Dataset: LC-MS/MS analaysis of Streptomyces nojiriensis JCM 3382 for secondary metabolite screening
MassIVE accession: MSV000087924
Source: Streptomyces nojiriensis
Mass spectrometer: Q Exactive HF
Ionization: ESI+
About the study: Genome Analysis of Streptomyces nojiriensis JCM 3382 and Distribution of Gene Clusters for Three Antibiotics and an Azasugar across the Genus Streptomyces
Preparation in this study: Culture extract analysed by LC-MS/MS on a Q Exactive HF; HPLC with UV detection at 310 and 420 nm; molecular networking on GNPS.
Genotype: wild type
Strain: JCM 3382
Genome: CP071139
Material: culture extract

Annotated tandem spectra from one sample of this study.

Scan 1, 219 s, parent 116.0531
{"peak_list": [[57.071, 3], [59.991, 74, "CH2NS+ (C4H8 lost)"], [62.025, 5], [70.066, 5, "C4H8N+ (CH2S lost)"], [71.030, 12], [72.045, 6], [73.048, 9], [74.097, 4], [88.022, 100, "C3H6NS+ (C2H4 lost)"], [91.058, 4], [114.092, 10], [116.053, 8, "C5H10NS+ (precursor)"]]}
Call: Composition C5H10NS+; not identified further. Possibly formed in the source. Confidence 0.98.

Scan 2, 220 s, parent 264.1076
{"peak_list": [[72.045, 6, "C3H6NO+"], [84.045, 7, "C4H6NO+"], [100.040, 10, "C4H6NO2+"], [100.076, 24, "C5H10NO+"], [102.055, 6, "C4H8NO2+"], [126.055, 7, "C6H8NO2+"], [130.050, 5, "C5H8NO3+"], [144.065, 11, "C6H10NO3+"], [146.081, 8, "C6H12NO3+"], [172.061, 6, "C7H10NO4+ (C3H8O3 lost)"], [202.071, 5], [216.087, 6, "C9H14NO5+ (CH4O2 lost)"], [218.101, 5], [223.108, 7], [225.043, 6], [236.113, 5, "C9H18NO6+ (CO lost)"], [246.097, 30, "C10H16NO6+ (H2O lost)"], [264.108, 100, "C10H18NO7+ (precursor)"]]}
Call: Composition C10H18NO7+; not identified further. Confidence 1.00.

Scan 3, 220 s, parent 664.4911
{"peak_list": [[57.071, 47, "C4H9+"], [67.055, 14, "C5H7+"], [69.071, 30, "C5H9+"], [71.086, 40, "C5H11+"], [81.071, 51, "C6H9+"], [83.086, 44, "C6H11+"], [85.102, 22, "C6H13+"], [95.086, 67, "C7H11+"], [97.102, 45, "C7H13+"], [109.102, 49, "C8H13+"], [111.117, 25, "C8H15+"], [123.117, 36, "C9H15+"], [137.132, 21, "C10H17+"], [254.247, 10], [495.266, 21], [496.269, 10], [523.472, 100], [524.476, 33]]}
Call: Lipid: PE 30:0 (C35H70NO8P, [M+H]+). Sum composition; the individual chains are not resolved.

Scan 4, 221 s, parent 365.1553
{"peak_list": [[85.029, 17, "C4H5O2+"], [86.097, 10, "C5H12N+"], [89.060, 11, "C4H9O2+"], [114.055, 8, "C5H8NO2+"], [116.053, 15], [118.049, 8], [126.055, 19, "C6H8NO2+"], [127.039, 9, "C6H7O3+"], [128.108, 19, "C7H14NO+"], [138.055, 14, "C7H8NO2+"], [168.066, 8, "C8H10NO3+"], [186.077, 8, "C8H12NO4+"], [204.087, 29, "C8H14NO5+"], [227.103, 15, "C10H15N2O4+"], [245.114, 8, "C10H17N2O5+"], [347.145, 100, "C14H23N2O8+ (H2O lost)"], [348.149, 16], [365.155, 33, "C14H25N2O9+ (precursor)"]]}
Call: Ion C14H25N2O9+, likely [M+H]+ of C14H24N2O9; structure open. Confidence 0.83.

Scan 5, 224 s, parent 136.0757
{"peak_list": [[57.071, 1], [67.055, 1, "C5H7+ (C3H3NO lost)"], [69.071, 1, "C5H9+ (C3HNO lost)"], [71.030, 1], [79.055, 2, "C6H7+ (C2H3NO lost)"], [81.071, 17, "C6H9+ (C2HNO lost)"], [91.055, 1, "C7H7+ (CH3NO lost)"], [93.058, 4, "C6H7N+•"], [93.070, 2, "C7H9+ (HNCO lost)"], [94.066, 12, "C6H8N+ (C2H2O lost)"], [95.050, 8, "C6H7O+ (C2H3N lost)"], [95.086, 11], [97.029, 1], [106.066, 1, "C7H8N+ (CH2O lost)"], [107.086, 3], [108.081, 6, "C7H10N+ (CO lost)"], [134.064, 2], [136.076, 100, "C8H10NO+ (precursor)"]]}
Call: Composition C8H10NO+; not identified further. Confidence 0.96.
